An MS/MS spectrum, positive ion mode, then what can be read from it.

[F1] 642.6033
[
642.610: 100% <precursor>,
642.596: 83% <precursor>,
607.564: 65% <C39H75O4+>,
607.571: 61% <C39H75O4+>,
607.550: 48%,
607.582: 48%,
341.304: 30% <C21H41O3+>,
607.543: 26%,
341.296: 22%,
341.310: 22%
]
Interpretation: The ion is C39H80NO5+. Class: Glycerolipids. Observed at 888 s.

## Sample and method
Species: Homo sapiens
Preparation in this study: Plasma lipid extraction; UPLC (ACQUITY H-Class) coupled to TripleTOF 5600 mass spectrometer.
Sample: material: plasma
Study: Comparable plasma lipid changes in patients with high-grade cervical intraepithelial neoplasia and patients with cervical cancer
